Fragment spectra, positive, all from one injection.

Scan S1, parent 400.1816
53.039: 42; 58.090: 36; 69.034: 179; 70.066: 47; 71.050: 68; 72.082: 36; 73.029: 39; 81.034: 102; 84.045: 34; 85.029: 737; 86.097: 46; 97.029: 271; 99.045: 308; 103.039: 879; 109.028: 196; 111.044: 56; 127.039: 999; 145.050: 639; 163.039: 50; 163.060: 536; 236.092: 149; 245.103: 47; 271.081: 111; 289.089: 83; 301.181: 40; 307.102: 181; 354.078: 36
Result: C15H30NO11+; most likely C15H26O11 as [M+NH4]+. No structure assigned. Collision energy 27.5.
Chance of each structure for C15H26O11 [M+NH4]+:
- C=CCOC1OC(CO)C(OC2OC(CO)C(O)C(O)C2O)C(O)C1O (6%)
- CC(CO)OC1OC(COC(=O)CC(C)(O)CC(=O)O)C(O)C(O)C1O (in silico) (5%)
- C=CCOC1OC(COC2OC(CO)C(O)C(O)C2O)C(O)C(O)C1O (5%)
- not listed (84%)
Fragment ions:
- 53.039 C4H5+
- 69.034 C4H5O+
- 71.050 C4H7O+
- 81.034 C5H5O+
- 85.029 C4H5O2+
- 97.029 C5H5O2+
- 99.045 C5H7O2+
- 103.039 C4H7O3+
- 109.028 C6H5O2+
- 111.044 C6H7O2+
- 127.039 C6H7O3+
- 145.050 C6H9O4+
- 163.060 C6H11O5+
- 236.092 C12H14NO4+

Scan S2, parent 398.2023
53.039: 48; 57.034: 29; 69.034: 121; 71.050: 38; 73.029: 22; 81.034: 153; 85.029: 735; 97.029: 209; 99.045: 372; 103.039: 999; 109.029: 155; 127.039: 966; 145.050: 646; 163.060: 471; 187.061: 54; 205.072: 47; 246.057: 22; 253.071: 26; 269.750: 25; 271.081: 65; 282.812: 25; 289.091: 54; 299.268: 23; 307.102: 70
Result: C16H32NO10+; most likely C16H28O10 as [M+NH4]+. No structure assigned. Collision energy 27.5.
Chance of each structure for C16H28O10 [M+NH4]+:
- CCC(C)OC1OC(COC(=O)CC(C)(O)CC(=O)O)C(O)C(O)C1O (in silico) (9%)
- CCCCOC1OC(COC(=O)CC(C)(O)CC(=O)O)C(O)C(O)C1O (in silico) (4%)
- CC(C)COC1OC(COC(=O)CC(C)(O)CC(=O)O)C(O)C(O)C1O (in silico) (3%)
- not listed (84%)
Fragment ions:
- 53.039 C4H5+
- 69.034 C4H5O+
- 81.034 C5H5O+
- 85.029 C4H5O2+
- 97.029 C5H5O2+
- 99.045 C5H7O2+
- 103.039 C4H7O3+
- 109.029 C6H5O2+
- 127.039 C6H7O3+
- 145.050 C6H9O4+
- 163.060 C6H11O5+
- 187.061 C8H11O5+
- 205.072 C8H13O6+

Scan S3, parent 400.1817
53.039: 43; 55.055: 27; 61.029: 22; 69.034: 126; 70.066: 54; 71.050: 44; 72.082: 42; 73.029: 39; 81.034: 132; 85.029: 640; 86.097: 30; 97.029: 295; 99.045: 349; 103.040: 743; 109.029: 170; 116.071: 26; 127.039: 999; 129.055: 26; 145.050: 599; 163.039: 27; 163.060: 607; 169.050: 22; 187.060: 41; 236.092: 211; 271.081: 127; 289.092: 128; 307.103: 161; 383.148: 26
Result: Composition C15H30NO11+; not identified further. Collision energy 27.5.
Fragment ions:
- 53.039 C4H5+
- 69.034 C4H5O+
- 71.050 C4H7O+
- 81.034 C5H5O+
- 85.029 C4H5O2+
- 97.029 C5H5O2+
- 99.045 C5H7O2+
- 103.040 C4H7O3+
- 109.029 C6H5O2+
- 127.039 C6H7O3+
- 145.050 C6H9O4+
- 163.060 C6H11O5+
- 187.060 C8H11O5+
- 236.092 C12H14NO4+
- 307.103 C12H19O9+ loss of C3H11NO2

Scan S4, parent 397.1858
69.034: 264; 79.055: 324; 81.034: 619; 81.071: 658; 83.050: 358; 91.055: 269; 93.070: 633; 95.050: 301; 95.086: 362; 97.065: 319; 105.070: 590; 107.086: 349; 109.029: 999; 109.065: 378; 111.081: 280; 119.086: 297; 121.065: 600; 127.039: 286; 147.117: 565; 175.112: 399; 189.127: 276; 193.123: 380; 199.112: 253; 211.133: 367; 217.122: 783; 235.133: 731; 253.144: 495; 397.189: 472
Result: Composition C20H29O8+; not identified further. Collision energy 27.5.
Fragment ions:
- 69.034 C4H5O+
- 79.055 C6H7+
- 81.034 C5H5O+
- 81.071 C6H9+
- 83.050 C5H7O+
- 91.055 C7H7+
- 93.070 C7H9+
- 95.050 C6H7O+
- 95.086 C7H11+
- 97.065 C6H9O+
- 105.070 C8H9+
- 107.086 C8H11+
- 109.029 C6H5O2+
- 109.065 C7H9O+
- 111.081 C7H11O+
- 119.086 C9H11+
- 121.065 C8H9O+
- 127.039 C6H7O3+
- 147.117 C11H15+
- 175.112 C12H15O+
- 189.127 C13H17O+
- 193.123 C12H17O2+
- 199.112 C14H15O+
- 211.133 C12H19O3+
- 217.122 C14H17O2+
- 235.133 C14H19O3+
- 253.144 C14H21O4+
- 397.189 C20H29O8+ precursor

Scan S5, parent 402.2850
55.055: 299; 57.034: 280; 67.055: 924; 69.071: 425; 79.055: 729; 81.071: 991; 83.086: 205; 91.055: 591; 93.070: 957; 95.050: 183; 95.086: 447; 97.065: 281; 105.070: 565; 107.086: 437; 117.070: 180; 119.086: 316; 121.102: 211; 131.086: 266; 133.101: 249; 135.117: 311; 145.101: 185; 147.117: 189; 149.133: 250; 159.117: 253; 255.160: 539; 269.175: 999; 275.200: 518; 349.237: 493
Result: C21H40NO6+; most likely C21H36O6 as [M+NH4]+. No structure assigned. Collision energy 27.5.
Fragment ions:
- 55.055 C4H7+
- 57.034 C3H5O+
- 67.055 C5H7+
- 69.071 C5H9+
- 79.055 C6H7+
- 81.071 C6H9+
- 83.086 C6H11+
- 91.055 C7H7+
- 93.070 C7H9+
- 95.050 C6H7O+
- 95.086 C7H11+
- 97.065 C6H9O+
- 105.070 C8H9+
- 107.086 C8H11+
- 117.070 C9H9+
- 119.086 C9H11+
- 121.102 C9H13+
- 131.086 C10H11+
- 133.101 C10H13+
- 135.117 C10H15+
- 145.101 C11H13+
- 147.117 C11H15+
- 149.133 C11H17+
- 159.117 C12H15+
- 255.160 C14H23O4+
- 269.175 C15H25O4+

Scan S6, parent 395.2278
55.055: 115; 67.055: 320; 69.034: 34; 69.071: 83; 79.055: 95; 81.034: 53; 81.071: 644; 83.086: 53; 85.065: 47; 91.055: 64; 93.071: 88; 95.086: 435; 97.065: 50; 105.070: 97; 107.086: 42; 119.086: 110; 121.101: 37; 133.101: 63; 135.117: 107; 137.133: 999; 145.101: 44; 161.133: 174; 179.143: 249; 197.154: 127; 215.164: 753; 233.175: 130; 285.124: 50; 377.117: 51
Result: C18H35O9+; most likely C18H34O9 as [M+H]+. No structure assigned. Collision energy 27.5.
Fragment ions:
- 55.055 C4H7+
- 67.055 C5H7+
- 69.071 C5H9+
- 79.055 C6H7+
- 81.034 C5H5O+
- 81.071 C6H9+
- 83.086 C6H11+
- 85.065 C5H9O+
- 91.055 C7H7+
- 93.071 C7H9+
- 95.086 C7H11+
- 97.065 C6H9O+
- 105.070 C8H9+
- 107.086 C8H11+
- 119.086 C9H11+
- 133.101 C10H13+
- 135.117 C10H15+
- 137.133 C10H17+
- 145.101 C11H13+
- 161.133 C12H17+
- 179.143 C12H19O+
- 197.154 C12H21O2+
- 215.164 C12H23O3+
- 233.175 C12H25O4+

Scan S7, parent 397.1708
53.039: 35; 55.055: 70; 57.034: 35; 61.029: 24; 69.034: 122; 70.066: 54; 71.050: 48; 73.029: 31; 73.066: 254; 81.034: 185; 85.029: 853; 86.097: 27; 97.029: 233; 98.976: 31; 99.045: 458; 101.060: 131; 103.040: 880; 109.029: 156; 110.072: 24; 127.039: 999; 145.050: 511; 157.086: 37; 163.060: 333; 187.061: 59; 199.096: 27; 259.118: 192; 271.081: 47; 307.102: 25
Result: C16H29O11+; most likely C16H28O11 as [M+H]+. No structure assigned. Class: Saccharolipids. Collision energy 27.5.
Fragment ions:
- 55.055 C4H7+
- 69.034 C4H5O+
- 71.050 C4H7O+
- 73.066 C4H9O+
- 81.034 C5H5O+
- 85.029 C4H5O2+
- 97.029 C5H5O2+
- 99.045 C5H7O2+
- 101.060 C5H9O2+
- 103.040 C4H7O3+
- 109.029 C6H5O2+
- 127.039 C6H7O3+
- 145.050 C6H9O4+
- 163.060 C6H11O5+
- 187.061 C8H11O5+
- 259.118 C12H19O6+

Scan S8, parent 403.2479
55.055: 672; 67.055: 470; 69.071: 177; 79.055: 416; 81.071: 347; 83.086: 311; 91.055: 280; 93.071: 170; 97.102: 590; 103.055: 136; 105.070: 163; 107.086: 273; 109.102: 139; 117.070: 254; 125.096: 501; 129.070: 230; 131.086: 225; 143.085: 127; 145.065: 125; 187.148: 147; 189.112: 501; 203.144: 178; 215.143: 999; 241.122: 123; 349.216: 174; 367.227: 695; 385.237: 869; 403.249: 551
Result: Composition C24H35O5+; not identified further. Collision energy 27.5.
Fragment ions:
- 55.055 C4H7+
- 67.055 C5H7+
- 69.071 C5H9+
- 79.055 C6H7+
- 81.071 C6H9+
- 83.086 C6H11+
- 91.055 C7H7+
- 93.071 C7H9+
- 97.102 C7H13+
- 103.055 C8H7+
- 105.070 C8H9+
- 107.086 C8H11+
- 109.102 C8H13+
- 117.070 C9H9+
- 125.096 C8H13O+
- 129.070 C10H9+
- 131.086 C10H11+
- 143.085 C11H11+
- 145.065 C10H9O+
- 187.148 C14H19+
- 189.112 C9H17O4+
- 203.144 C14H19O+
- 215.143 C15H19O+
- 367.227 C24H31O3+ loss of 2 H2O
- 403.249 C24H35O5+ precursor

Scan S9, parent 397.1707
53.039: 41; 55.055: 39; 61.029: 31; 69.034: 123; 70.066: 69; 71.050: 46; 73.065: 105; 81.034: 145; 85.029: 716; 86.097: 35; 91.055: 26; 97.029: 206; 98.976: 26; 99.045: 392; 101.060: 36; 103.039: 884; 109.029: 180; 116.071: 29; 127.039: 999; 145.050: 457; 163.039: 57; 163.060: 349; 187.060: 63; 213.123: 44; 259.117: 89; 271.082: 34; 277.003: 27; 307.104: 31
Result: C16H29O11+; most likely C16H28O11 as [M+H]+. No structure assigned. Class: Saccharolipids. Collision energy 27.5.
Fragment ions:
- 53.039 C4H5+
- 69.034 C4H5O+
- 71.050 C4H7O+
- 73.065 C4H9O+
- 81.034 C5H5O+
- 85.029 C4H5O2+
- 97.029 C5H5O2+
- 99.045 C5H7O2+
- 103.039 C4H7O3+
- 109.029 C6H5O2+
- 127.039 C6H7O3+
- 145.050 C6H9O4+
- 163.039 C9H7O3+
- 163.060 C6H11O5+
- 187.060 C8H11O5+

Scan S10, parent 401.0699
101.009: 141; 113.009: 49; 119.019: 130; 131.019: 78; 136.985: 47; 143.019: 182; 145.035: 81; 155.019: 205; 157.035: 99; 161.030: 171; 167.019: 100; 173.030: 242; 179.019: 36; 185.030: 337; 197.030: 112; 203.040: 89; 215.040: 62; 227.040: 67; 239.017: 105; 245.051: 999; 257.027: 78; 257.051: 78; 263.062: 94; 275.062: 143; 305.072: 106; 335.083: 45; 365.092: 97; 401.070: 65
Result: No confident match or formula. Collision energy 27.5.

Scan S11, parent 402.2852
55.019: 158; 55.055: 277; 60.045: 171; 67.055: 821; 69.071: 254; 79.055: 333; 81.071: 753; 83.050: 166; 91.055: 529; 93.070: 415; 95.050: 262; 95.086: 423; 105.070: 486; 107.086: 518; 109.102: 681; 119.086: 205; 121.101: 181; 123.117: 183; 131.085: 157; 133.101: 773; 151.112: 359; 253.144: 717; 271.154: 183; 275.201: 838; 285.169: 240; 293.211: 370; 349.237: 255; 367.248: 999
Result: C21H40NO6+; most likely C21H36O6 as [M+NH4]+. No structure assigned. Collision energy 27.5.
Fragment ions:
- 55.019 C3H3O+
- 55.055 C4H7+
- 67.055 C5H7+
- 69.071 C5H9+
- 79.055 C6H7+
- 81.071 C6H9+
- 83.050 C5H7O+
- 91.055 C7H7+
- 93.070 C7H9+
- 95.050 C6H7O+
- 95.086 C7H11+
- 105.070 C8H9+
- 107.086 C8H11+
- 109.102 C8H13+
- 119.086 C9H11+
- 121.101 C9H13+
- 123.117 C9H15+
- 131.085 C10H11+
- 133.101 C10H13+
- 151.112 C10H15O+
- 275.201 C18H27O2+
- 293.211 C18H29O3+
- 367.248 C21H35O5+ loss of H2O + NH3

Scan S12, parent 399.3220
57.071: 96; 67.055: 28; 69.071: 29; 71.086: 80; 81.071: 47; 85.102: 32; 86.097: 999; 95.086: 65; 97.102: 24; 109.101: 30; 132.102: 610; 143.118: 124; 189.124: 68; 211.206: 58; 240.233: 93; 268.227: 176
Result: C22H43N2O4+; most likely C22H42N2O4 as [M+H]+. No structure assigned. Class: Carboxylic acids and derivatives. Collision energy 27.5.
Fragment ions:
- 57.071 C4H9+
- 71.086 C5H11+
- 81.071 C6H9+
- 86.097 C5H12N+
- 95.086 C7H11+
- 132.102 C6H14NO2+
- 143.118 C7H15N2O+
- 189.124 C8H17N2O3+
- 211.206 C14H27O+
- 240.233 C15H30NO+
- 268.227 C16H30NO2+

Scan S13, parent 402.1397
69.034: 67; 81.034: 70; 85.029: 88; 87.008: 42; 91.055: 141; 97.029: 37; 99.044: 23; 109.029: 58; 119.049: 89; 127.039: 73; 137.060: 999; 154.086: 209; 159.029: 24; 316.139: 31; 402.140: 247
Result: Composition C17H24NO10+; not identified further. Class: Organooxygen compounds. Collision energy 27.5.
Fragment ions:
- 69.034 C4H5O+
- 81.034 C5H5O+
- 85.029 C4H5O2+
- 87.008 C3H3O3+
- 91.055 C7H7+
- 109.029 C6H5O2+
- 119.049 C8H7O+
- 127.039 C6H7O3+
- 137.060 C8H9O2+
- 154.086 C8H12NO2+
- 402.140 C17H24NO10+ precursor

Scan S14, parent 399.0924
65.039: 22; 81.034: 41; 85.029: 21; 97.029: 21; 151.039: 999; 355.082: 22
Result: Tentative composition C17H19O11+. Collision energy 27.5.
Fragment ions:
- 81.034 C5H5O+
- 151.039 C8H7O3+

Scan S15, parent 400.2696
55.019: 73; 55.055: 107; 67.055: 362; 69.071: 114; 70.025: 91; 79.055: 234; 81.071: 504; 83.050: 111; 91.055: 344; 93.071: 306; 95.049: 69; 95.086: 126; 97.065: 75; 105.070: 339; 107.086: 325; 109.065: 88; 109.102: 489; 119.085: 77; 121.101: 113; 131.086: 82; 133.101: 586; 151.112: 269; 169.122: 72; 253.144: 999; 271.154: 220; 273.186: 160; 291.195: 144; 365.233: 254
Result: C21H38NO6+; most likely C21H34O6 as [M+NH4]+. No structure assigned. Collision energy 27.5.
Fragment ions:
- 55.019 C3H3O+
- 55.055 C4H7+
- 67.055 C5H7+
- 69.071 C5H9+
- 79.055 C6H7+
- 81.071 C6H9+
- 83.050 C5H7O+
- 91.055 C7H7+
- 93.071 C7H9+
- 95.049 C6H7O+
- 95.086 C7H11+
- 97.065 C6H9O+
- 105.070 C8H9+
- 107.086 C8H11+
- 109.065 C7H9O+
- 109.102 C8H13+
- 119.085 C9H11+
- 121.101 C9H13+
- 131.086 C10H11+
- 133.101 C10H13+
- 151.112 C10H15O+
- 169.122 C10H17O2+
- 253.144 C14H21O4+
- 271.154 C14H23O5+
- 273.186 C18H25O2+
- 365.233 C21H33O5+ loss of H2O + NH3

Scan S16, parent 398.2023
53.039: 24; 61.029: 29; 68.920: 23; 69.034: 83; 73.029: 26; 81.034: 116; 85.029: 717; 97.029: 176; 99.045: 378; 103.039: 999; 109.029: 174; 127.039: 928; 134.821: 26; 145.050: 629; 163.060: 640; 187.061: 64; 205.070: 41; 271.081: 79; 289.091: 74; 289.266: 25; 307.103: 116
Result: C16H32NO10+; most likely C16H28O10 as [M+NH4]+. No structure assigned. Collision energy 27.5.
Chance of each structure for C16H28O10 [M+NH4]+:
- CCC(C)OC1OC(COC(=O)CC(C)(O)CC(=O)O)C(O)C(O)C1O (in silico) (9%)
- CCCCOC1OC(COC(=O)CC(C)(O)CC(=O)O)C(O)C(O)C1O (in silico) (4%)
- CC(C)COC1OC(COC(=O)CC(C)(O)CC(=O)O)C(O)C(O)C1O (in silico) (3%)
- not listed (84%)
Fragment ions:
- 69.034 C4H5O+
- 81.034 C5H5O+
- 85.029 C4H5O2+
- 97.029 C5H5O2+
- 99.045 C5H7O2+
- 103.039 C4H7O3+
- 109.029 C6H5O2+
- 127.039 C6H7O3+
- 145.050 C6H9O4+
- 163.060 C6H11O5+
- 187.061 C8H11O5+

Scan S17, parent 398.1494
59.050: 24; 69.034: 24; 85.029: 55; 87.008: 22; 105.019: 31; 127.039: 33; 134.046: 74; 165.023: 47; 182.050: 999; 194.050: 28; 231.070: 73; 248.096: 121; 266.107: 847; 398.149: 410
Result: C16H24N5O5S+; most likely C16H23N5O5S as [M+H]+. No structure assigned. Class: Purine nucleosides. Collision energy 27.5.
Chance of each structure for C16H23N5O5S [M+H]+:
- 2-Methylthioribosyl-trans-zeatin, CSc1nc(NCC=C(C)CO)c2ncn(C3OC(CO)C(O)C3O)c2n1 (48%)
- CSc1nc(NC(O)C=C(C)C)c2ncn(C3OC(CO)C(O)C3O)c2n1 (4%)
- not listed (48%)
Fragment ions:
- 85.029 C4H5O2+
- 134.046 C5H4N5+
- 398.149 C16H24N5O5S+ precursor

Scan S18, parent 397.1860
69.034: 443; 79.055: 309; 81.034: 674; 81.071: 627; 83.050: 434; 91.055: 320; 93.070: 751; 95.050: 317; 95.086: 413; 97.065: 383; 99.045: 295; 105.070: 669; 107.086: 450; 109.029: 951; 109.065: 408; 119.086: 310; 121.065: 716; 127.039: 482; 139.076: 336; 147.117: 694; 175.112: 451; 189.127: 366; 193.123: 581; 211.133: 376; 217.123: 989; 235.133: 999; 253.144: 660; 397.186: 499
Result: Composition C20H29O8+; not identified further. Collision energy 27.5.
Fragment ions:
- 69.034 C4H5O+
- 79.055 C6H7+
- 81.034 C5H5O+
- 81.071 C6H9+
- 83.050 C5H7O+
- 91.055 C7H7+
- 93.070 C7H9+
- 95.050 C6H7O+
- 95.086 C7H11+
- 97.065 C6H9O+
- 99.045 C5H7O2+
- 105.070 C8H9+
- 107.086 C8H11+
- 109.029 C6H5O2+
- 109.065 C7H9O+
- 119.086 C9H11+
- 121.065 C8H9O+
- 127.039 C6H7O3+
- 139.076 C8H11O2+
- 147.117 C11H15+
- 175.112 C12H15O+
- 189.127 C13H17O+
- 193.123 C12H17O2+
- 211.133 C12H19O3+
- 217.123 C14H17O2+
- 235.133 C14H19O3+
- 253.144 C14H21O4+
- 397.186 C20H29O8+ precursor

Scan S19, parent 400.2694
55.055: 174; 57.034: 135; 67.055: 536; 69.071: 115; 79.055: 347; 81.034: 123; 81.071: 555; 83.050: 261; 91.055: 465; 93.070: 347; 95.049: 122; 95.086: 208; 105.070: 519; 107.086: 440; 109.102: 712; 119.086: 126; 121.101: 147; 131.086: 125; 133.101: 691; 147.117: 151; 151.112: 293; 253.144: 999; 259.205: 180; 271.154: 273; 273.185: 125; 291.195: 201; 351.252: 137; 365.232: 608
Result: C21H38NO6+; most likely C21H34O6 as [M+NH4]+. No structure assigned. Collision energy 27.5.
Fragment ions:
- 55.055 C4H7+
- 57.034 C3H5O+
- 67.055 C5H7+
- 69.071 C5H9+
- 79.055 C6H7+
- 81.034 C5H5O+
- 81.071 C6H9+
- 83.050 C5H7O+
- 91.055 C7H7+
- 93.070 C7H9+
- 95.049 C6H7O+
- 95.086 C7H11+
- 105.070 C8H9+
- 107.086 C8H11+
- 109.102 C8H13+
- 119.086 C9H11+
- 121.101 C9H13+
- 131.086 C10H11+
- 133.101 C10H13+
- 147.117 C11H15+
- 151.112 C10H15O+
- 253.144 C14H21O4+
- 273.185 C18H25O2+

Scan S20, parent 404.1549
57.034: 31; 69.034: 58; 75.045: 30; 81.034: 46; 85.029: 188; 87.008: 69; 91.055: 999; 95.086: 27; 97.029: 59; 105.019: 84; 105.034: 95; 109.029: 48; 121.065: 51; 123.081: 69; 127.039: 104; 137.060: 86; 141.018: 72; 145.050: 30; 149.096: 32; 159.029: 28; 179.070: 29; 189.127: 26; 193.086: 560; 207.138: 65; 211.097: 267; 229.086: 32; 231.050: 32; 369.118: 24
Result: C17H26NO10+; most likely C17H22O10 as [M+NH4]+. No structure assigned. Class: Organooxygen compounds. Collision energy 27.5.
Fragment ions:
- 69.034 C4H5O+
- 81.034 C5H5O+
- 85.029 C4H5O2+
- 87.008 C3H3O3+
- 91.055 C7H7+
- 97.029 C5H5O2+
- 105.019 C3H5O4+
- 105.034 C7H5O+
- 109.029 C6H5O2+
- 121.065 C8H9O+
- 123.081 C8H11O+
- 127.039 C6H7O3+
- 137.060 C8H9O2+
- 141.018 C6H5O4+
- 193.086 C11H13O3+
- 211.097 C11H15O4+

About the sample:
Study organism: Canna indica
Mass spectrometer: Q Exactive
Dataset: Reference metabolome of Canna indica, several tissues, redundant spectra removed
